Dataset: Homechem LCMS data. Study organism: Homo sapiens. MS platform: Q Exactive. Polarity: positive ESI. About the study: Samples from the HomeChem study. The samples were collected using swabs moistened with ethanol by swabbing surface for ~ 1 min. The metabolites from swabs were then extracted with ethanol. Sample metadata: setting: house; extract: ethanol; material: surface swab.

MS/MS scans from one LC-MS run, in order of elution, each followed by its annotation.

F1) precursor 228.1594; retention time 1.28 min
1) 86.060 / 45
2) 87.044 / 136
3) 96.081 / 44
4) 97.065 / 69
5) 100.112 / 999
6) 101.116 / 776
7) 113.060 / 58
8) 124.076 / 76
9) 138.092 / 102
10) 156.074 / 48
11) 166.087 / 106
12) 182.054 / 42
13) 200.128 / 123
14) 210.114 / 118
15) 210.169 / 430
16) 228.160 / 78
Assigned ions: 200.128 C10H18NO3+, 166.087 C9H12NO2+, 100.112 C6H14N+, 87.044 C4H7O2+. The ion is C12H22NO3+.

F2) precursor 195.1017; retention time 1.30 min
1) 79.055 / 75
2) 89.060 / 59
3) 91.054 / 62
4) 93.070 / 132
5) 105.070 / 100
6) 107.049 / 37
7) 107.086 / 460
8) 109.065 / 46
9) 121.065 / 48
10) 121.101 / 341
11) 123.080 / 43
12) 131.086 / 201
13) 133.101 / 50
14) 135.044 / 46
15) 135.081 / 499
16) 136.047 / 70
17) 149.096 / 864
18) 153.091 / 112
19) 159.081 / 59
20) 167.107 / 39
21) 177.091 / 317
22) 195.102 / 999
Fragment formulas: 149.096 C10H13O+, 135.081 C9H11O+, 107.086 C8H11+. The ion is C11H15O3+.

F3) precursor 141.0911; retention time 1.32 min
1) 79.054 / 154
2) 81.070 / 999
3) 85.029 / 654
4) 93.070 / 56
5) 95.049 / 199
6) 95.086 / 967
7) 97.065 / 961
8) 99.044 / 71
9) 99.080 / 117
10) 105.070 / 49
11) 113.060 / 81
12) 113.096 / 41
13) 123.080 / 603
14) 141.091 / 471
Fragment formulas: 97.065 C6H9O+, 95.086 C7H11+, 81.070 C6H9+. The ion is C8H13O2+.
Candidates, with the chance of each: 3-(oxan-2-yl)propanoic acid, O=C(O)CCC1CCCCO1 as [M+H-H2O]+ (11%) | Dimedone, CC1(C)CC(=O)CC(=O)C1 as [M+H]+ (10%) | 5-(1-hydroxy-2-methylpropyl)oxolan-2-one, CC(C)C(O)C1CCC(=O)O1 as [M+H-H2O]+ (6%) | something else (73%)

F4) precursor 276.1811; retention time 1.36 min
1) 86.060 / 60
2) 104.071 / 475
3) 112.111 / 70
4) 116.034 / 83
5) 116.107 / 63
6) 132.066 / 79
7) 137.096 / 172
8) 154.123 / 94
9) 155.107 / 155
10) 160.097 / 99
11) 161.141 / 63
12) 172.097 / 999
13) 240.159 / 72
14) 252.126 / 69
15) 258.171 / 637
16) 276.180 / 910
Fragments: 258.171 C13H24NO4+, 172.097 C8H14NO3+, 104.071 C4H10NO2+. C13H26NO5+; most likely C13H25NO5 as [M+H]+. No structure assigned.

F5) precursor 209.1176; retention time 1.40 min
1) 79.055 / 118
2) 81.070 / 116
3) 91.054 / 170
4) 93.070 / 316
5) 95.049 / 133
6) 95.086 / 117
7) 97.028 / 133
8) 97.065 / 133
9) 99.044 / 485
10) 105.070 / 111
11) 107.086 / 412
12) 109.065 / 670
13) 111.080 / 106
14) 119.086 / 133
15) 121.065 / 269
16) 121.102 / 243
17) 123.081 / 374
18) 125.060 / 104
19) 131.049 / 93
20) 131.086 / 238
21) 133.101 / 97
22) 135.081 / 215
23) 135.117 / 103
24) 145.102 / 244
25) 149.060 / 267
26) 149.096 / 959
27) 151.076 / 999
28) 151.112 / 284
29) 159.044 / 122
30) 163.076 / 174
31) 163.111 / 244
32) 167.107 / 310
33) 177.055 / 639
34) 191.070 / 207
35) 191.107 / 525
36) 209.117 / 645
Main product ions: 191.107 C12H15O2+, 151.076 C9H11O2+, 149.096 C10H13O+, 109.065 C7H9O+. The ion is C12H17O3+.
